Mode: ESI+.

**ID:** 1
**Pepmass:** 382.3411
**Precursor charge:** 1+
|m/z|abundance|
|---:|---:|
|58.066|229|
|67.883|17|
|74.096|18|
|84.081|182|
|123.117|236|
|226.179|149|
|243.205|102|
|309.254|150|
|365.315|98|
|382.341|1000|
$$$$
Assigned ions: 309.254 C18H33N2O2+, 123.117 C9H15+, 84.081 C5H10N+, 58.066 C3H8N+. Likely formula C22H43N3O2 ([M+H]+, ion C22H44N3O2+). Likely class: Fatty Acyls. RT = 727 s

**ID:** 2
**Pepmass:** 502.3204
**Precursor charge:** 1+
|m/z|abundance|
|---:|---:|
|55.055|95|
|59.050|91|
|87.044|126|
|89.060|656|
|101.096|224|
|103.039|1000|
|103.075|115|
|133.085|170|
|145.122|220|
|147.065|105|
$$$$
Peaks explained: 145.122 C8H17O2+, 103.039 C4H7O3+, 101.096 C6H13O+, 89.060 C4H9O2+. Likely formula C22H44O11 ([M+NH4]+, ion C22H48NO11+). RT = 791 s.
Possible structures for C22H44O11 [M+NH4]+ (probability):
  CC(C)(C)OC(=O)COCCOCCOCCOCCOCCOCCOCCOCCO, p=0.34
  COCCOCCOCCOCCOCCOCCOCCOCCOCC(=O)OC(C)C (in silico), p=0.06
  not listed, p=0.60

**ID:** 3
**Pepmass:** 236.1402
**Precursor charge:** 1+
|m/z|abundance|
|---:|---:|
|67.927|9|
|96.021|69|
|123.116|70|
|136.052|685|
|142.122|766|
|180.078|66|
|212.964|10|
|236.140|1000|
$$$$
No annotation. RT = 802 s

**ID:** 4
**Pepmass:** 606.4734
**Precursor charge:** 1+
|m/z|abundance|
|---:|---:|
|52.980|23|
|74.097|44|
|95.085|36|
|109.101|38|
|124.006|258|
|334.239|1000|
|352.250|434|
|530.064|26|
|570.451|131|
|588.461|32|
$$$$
Not annotated. RT = 874 s

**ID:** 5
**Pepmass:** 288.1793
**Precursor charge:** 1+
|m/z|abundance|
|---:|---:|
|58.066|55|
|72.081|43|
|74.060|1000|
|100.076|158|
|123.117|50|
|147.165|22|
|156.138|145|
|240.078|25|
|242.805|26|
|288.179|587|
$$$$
Assigned ions: 156.138 C9H18NO+, 100.076 C5H10NO+, 74.060 C3H8NO+. Likely formula C14H25NO5 ([M+H]+, ion C14H26NO5+). RT = 895 s.
Possible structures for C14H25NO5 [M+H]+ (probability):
  COC(=O)CCC(=O)OC1CC(C)(C)N(O)C(C)(C)C1, p=0.16
  CC1(C)CC(OC(=O)CCCC(=O)O)CC(C)(C)N1O (in silico), p=0.11
  CC(CC(=O)O)C(=O)OC1CC(C)(C)N(O)C(C)(C)C1, p=0.04
  not listed, p=0.69

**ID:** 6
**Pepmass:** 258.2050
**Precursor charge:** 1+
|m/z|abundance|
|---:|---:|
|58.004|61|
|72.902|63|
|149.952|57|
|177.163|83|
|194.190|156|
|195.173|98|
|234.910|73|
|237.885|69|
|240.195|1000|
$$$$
Peaks explained: 240.195 C14H26NO2+, 194.190 C13H24N+. Likely formula C14H27NO3 ([M+H]+, ion C14H28NO3+). RT = 912 s

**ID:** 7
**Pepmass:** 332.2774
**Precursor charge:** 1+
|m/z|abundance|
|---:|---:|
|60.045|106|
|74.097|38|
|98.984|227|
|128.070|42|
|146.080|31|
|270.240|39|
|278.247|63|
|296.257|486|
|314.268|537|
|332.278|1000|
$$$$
Likely formula C18H37NO4 ([M+H]+, ion C18H38NO4+). RT = 914 s.
Possible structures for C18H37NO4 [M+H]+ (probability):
  CCCCCCCCCCCCC(O)C1NC(CO)C(O)C1O, p=0.21
  batzellaside A, CCCCCCCCCCC(O)CC1CC(O)C(O)C(CO)N1, p=0.18
  1-dodecyl-2-(hydroxymethyl)piperidine-3,4,5-triol, CCCCCCCCCCCCN1CC(O)C(O)C(O)C1CO, p=0.07
  CCCCCCCCCCC(O)CC1NC(CO)C(O)CC1O (in silico), p=0.03
  not listed, p=0.51

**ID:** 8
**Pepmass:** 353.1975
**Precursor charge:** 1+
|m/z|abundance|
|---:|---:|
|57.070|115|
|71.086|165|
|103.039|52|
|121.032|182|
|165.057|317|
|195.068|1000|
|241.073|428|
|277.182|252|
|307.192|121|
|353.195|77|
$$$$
Main product ions: 277.182 C14H29O3S+, 241.073 C8H17O6S+, 195.068 C7H15O4S+, 165.057 C6H13O3S+, 121.032 C4H9O2S+, 71.086 C5H11+. Best ion formula, uncertain: C16H33O6S+. RT = 925 s

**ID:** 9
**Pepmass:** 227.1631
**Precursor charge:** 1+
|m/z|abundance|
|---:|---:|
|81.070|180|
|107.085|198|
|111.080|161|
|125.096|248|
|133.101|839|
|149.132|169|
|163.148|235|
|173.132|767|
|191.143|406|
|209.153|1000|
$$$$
Peaks explained: 209.153 C13H21O2+, 173.132 C13H17+, 133.101 C10H13+. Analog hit: 7-methylidene-10-oxo-4-propan-2-ylundec-5-enoic acid | C=C(C=CC(CCC(=O)O)C(C)C)CCC(C)=O | [M+H]+ | delta -26.0157 | -C2H2. 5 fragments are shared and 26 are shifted. That gives C13H22O3 ([M+H]+). The link is tentative. RT = 935 s

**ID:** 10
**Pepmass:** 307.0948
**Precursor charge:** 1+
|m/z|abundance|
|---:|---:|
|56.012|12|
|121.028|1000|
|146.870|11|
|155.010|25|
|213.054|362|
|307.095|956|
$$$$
Fragments: 213.054 C13H9O3+, 121.028 C7H5O2+. Likely formula C19H14O4 ([M+H]+, ion C19H15O4+). RT = 939 s.
Possible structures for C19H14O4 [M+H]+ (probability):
  O=C(c1ccc(O)cc1)c1ccc(O)cc1-c1ccc(O)cc1, p=0.15
  [4-(4-hydroxyphenoxy)phenyl]-(4-hydroxyphenyl)methanone, O=C(c1ccc(O)cc1)c1ccc(Oc2ccc(O)cc2)cc1, p=0.04
  not listed, p=0.81

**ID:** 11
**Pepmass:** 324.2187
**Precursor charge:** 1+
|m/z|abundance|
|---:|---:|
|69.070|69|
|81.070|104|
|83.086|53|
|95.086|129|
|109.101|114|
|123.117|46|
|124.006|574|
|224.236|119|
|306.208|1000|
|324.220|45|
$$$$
Likely formula C15H33NO4S ([M+H]+, ion C15H34NO4S+). RT = 982 s.
Possible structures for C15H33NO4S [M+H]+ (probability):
  CCCCCCCCCCCCC(O)C(N)CS(=O)(=O)O (in silico), p=0.16
  not listed, p=0.84

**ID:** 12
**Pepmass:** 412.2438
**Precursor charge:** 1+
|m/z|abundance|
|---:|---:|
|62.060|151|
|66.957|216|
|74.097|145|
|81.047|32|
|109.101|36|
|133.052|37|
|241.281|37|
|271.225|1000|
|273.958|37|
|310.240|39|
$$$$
LPE 13:0, C18H38NO7P, [M+H]+; lysophosphatidylethanolamine by its class-specific fragments. RT = 990 s

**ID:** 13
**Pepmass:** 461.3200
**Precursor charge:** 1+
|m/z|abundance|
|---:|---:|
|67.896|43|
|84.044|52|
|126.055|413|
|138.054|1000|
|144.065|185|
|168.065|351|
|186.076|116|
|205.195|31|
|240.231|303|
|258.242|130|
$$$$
Fragment formulas: 258.242 C15H32NO2+, 186.076 C8H12NO4+, 168.065 C8H10NO3+, 144.065 C6H10NO3+, 138.054 C7H8NO2+, 126.055 C6H8NO2+. Likely formula C23H44N2O7 ([M+H]+, ion C23H45N2O7+). RT = 1014 s

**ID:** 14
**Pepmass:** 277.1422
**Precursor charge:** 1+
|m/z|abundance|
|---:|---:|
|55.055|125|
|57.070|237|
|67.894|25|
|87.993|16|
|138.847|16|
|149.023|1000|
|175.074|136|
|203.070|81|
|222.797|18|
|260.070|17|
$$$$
Fragment formulas: 175.074 C11H11O2+, 149.023 C8H5O3+, 57.070 C4H9+, 55.055 C4H7+. Likely formula C16H20O4 ([M+H]+, ion C16H21O4+). Likely class: Benzene and substituted derivatives. RT = 1020 s.
Possible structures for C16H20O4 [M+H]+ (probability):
  Phthalic acid, isobutyl 2-methylallyl ester, C=C(C)COC(=O)c1ccccc1C(=O)OCC(C)C, p=0.09
  C=C(C)COC(=O)c1ccccc1C(=O)OCCCC (in silico), p=0.04
  not listed, p=0.87

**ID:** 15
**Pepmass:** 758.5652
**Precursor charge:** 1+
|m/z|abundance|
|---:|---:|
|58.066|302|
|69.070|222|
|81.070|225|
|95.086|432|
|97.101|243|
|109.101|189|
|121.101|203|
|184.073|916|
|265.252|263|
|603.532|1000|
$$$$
Main product ions: 603.532 C39H71O4+, 184.073 C5H15NO4P+, 95.086 C7H11+, 58.066 C3H8N+. Fragments are those of a phosphatidylcholine. Mass fits PC 34:2, C42H80NO8P, as [M+H]+. RT = 1022 s

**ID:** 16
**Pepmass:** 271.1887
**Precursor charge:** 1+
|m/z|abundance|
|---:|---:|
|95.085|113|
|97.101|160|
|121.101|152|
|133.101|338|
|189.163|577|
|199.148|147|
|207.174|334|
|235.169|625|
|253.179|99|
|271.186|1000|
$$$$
Peaks explained: 235.169 C15H23O2+, 189.163 C14H21+. Level 3: related to the [M+H]+ ion of Brassylic acid, O=C(O)CCCCCCCCCCCC(=O)O, with +C2H2 (+26.0157 Da). 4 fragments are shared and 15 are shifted. Likely C15H26O4, observed as [M+H]+. The link is tentative. RT = 1023 s

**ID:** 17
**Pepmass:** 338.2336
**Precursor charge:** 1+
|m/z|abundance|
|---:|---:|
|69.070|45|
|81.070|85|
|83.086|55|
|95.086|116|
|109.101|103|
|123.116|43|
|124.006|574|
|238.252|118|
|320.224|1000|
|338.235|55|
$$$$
Fragment formulas: 320.224 C16H34NO3S+, 238.252 C16H32N+, 124.006 C2H6NO3S+, 109.101 C8H13+, 95.086 C7H11+, 81.070 C6H9+. Likely formula C16H35NO4S ([M+H]+, ion C16H36NO4S+). Likely class: Organic sulfonic acids and derivatives. RT = 1024 s.
Possible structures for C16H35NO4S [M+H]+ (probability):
  CCCCCCCCCCCCCC(O)C(N)CS(=O)(=O)O (in silico), p=0.14
  CCCCCCCCCCCCC(O)CC(N)CS(=O)(=O)O (in silico), p=0.04
  not listed, p=0.82

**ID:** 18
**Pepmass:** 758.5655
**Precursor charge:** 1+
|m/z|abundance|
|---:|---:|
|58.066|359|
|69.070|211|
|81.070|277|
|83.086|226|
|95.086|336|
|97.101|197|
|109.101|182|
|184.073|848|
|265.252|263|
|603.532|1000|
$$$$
Fragment formulas: 603.532 C39H71O4+, 184.073 C5H15NO4P+, 95.086 C7H11+, 58.066 C3H8N+. Fragments are those of a phosphatidylcholine. Mass fits PC 34:2, C42H80NO8P, as [M+H]+. RT = 1043 s

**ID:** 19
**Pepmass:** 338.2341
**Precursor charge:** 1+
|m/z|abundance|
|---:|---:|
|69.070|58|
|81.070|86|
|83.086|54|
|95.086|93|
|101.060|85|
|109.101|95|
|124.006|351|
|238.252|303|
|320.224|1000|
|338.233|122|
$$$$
Fragments: 320.224 C16H34NO3S+, 238.252 C16H32N+, 124.006 C2H6NO3S+, 109.101 C8H13+. Likely formula C16H35NO4S ([M+H]+, ion C16H36NO4S+). Likely class: Organic sulfonic acids and derivatives. RT = 1045 s.
Possible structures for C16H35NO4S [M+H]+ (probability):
  CCCCCCCCCCCCCC(O)C(N)CS(=O)(=O)O (in silico), p=0.14
  CCCCCCCCCCCCC(O)CC(N)CS(=O)(=O)O (in silico), p=0.04
  not listed, p=0.82

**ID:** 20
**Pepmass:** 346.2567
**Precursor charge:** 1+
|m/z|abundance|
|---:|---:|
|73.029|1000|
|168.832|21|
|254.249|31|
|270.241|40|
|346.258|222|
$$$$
Ion formula C18H36NO5+; adduct and structure open. RT = 1047 s

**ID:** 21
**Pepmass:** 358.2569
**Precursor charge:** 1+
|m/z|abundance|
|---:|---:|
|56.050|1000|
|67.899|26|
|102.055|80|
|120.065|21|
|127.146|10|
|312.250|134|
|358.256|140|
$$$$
Best ion formula, uncertain: C19H36NO5+. RT = 1050 s.
Possible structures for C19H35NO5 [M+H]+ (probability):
  4-amino-5-oxo-5-tetradecanoyloxypentanoic acid, CCCCCCCCCCCCCC(=O)OC(=O)C(N)CCC(=O)O, p=0.20
  2-(tetradecanoylamino)pentanedioic acid, CCCCCCCCCCCCCC(=O)NC(CCC(=O)O)C(=O)O, p=0.11
  2-[carboxymethyl(tetradecanoyl)amino]propanoic acid, CCCCCCCCCCCCCC(=O)N(CC(=O)O)C(C)C(=O)O, p=0.10
  not listed, p=0.59

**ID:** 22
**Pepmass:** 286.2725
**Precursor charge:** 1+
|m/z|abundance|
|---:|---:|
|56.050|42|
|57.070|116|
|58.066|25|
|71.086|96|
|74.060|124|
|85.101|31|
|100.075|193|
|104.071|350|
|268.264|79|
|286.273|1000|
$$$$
Fragment formulas: 104.071 C4H10NO2+, 100.075 C5H10NO+. Likely formula C17H35NO2 ([M+H]+, ion C17H36NO2+). RT = 1054 s.
Possible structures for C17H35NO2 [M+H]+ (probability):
  4-oxido-4-tridecylmorpholin-4-ium, CCCCCCCCCCCCC[N+]1([O-])CCOCC1, p=0.10
  not listed, p=0.90

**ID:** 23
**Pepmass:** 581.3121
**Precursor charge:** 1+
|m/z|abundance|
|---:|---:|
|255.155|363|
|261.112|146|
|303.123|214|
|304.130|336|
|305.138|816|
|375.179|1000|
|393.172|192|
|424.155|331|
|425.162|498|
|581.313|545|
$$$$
Unknown. RT = 1063 s

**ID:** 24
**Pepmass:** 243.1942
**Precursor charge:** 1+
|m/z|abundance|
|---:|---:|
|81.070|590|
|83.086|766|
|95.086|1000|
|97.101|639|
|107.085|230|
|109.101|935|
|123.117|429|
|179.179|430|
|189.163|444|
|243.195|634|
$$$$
Fragments: 189.163 C14H21+, 109.101 C8H13+, 97.101 C7H13+, 95.086 C7H11+, 83.086 C6H11+, 81.070 C6H9+. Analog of FA 18:2;O; mass difference -54.0470, -C4H6. 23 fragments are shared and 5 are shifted. That gives C14H26O3 ([M+H]+). The scaffold is a hypothesis. RT = 1069 s

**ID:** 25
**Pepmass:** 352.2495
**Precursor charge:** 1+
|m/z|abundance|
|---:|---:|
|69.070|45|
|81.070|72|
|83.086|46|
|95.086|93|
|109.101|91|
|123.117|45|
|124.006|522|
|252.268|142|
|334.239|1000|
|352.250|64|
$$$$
Ion formula C17H38NO4S+; adduct and structure open. RT = 1085 s

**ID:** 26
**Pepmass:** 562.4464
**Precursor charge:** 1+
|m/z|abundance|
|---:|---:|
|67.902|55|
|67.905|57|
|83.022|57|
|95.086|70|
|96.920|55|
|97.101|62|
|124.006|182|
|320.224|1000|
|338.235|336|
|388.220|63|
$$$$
Main product ions: 338.235 C16H36NO4S+, 320.224 C16H34NO3S+, 124.006 C2H6NO3S+. Likely formula C31H63NO5S ([M+H]+, ion C31H64NO5S+). Likely class: Fatty Acyls. RT = 1100 s.
Possible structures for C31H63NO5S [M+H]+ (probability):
  3-hydroxy-2-(pentadecanoylamino)hexadecane-1-sulfonic acid, CCCCCCCCCCCCCCC(=O)NC(CS(=O)(=O)O)C(O)CCCCCCCCCCCCC, p=0.30
  not listed, p=0.70

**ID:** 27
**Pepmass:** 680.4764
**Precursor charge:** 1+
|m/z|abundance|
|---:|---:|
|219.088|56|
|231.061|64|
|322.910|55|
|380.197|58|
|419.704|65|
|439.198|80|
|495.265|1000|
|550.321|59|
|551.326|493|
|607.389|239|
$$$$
Ion formula C42H67NO4P+; adduct and structure open. Another ion of the same compound would help confirm this. RT = 1159 s

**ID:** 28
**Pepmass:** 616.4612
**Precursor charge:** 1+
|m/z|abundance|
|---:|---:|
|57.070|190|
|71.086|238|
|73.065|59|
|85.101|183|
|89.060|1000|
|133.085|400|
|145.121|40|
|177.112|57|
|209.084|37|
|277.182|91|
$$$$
Assigned ions: 133.085 C6H13O3+, 89.060 C4H9O2+, 71.086 C5H11+, 57.070 C4H9+. Likely formula C30H62O11 ([M+NH4]+, ion C30H66NO11+). Likely class: Organooxygen compounds. RT = 1183 s.
Possible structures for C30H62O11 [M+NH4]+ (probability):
  CCCCCCCCCCOCCOCCOCCOCCOCCOCCOCCOCCOCCOCCO, p=0.46
  not listed, p=0.54

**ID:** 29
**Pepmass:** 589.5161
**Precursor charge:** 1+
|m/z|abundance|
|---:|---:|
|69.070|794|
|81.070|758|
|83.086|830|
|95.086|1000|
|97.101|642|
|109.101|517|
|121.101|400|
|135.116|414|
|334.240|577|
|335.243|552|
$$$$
Fragment formulas: 109.101 C8H13+, 97.101 C7H13+, 95.086 C7H11+, 83.086 C6H11+, 81.070 C6H9+, 69.070 C5H9+. Ion formula C38H69O4+; adduct and structure open. Likely class: Glycerolipids. RT = 1194 s

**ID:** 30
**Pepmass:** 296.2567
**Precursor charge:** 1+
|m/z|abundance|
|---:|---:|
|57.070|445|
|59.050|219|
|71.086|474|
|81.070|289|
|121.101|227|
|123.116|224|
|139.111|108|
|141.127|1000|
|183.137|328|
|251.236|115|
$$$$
Fragment formulas: 183.137 C11H19O2+, 141.127 C9H17O+, 121.101 C9H13+, 81.070 C6H9+, 71.086 C5H11+, 57.070 C4H9+. Ion formula C18H34NO2+; adduct and structure open. RT = 1198 s

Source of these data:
Species: Polaribacter dokdonensis
Instrument: Q Exactive Plus
Preparation in this study: Bacterial metabolite extracts analysed on a Q Exactive Plus LC-MS/MS.
Setting: Wadden Sea isolate
Material: bacterial metabolite extract
Study: microbeMASST submission MPI Bremen
Keywords: Bacteria, Metabolite extract
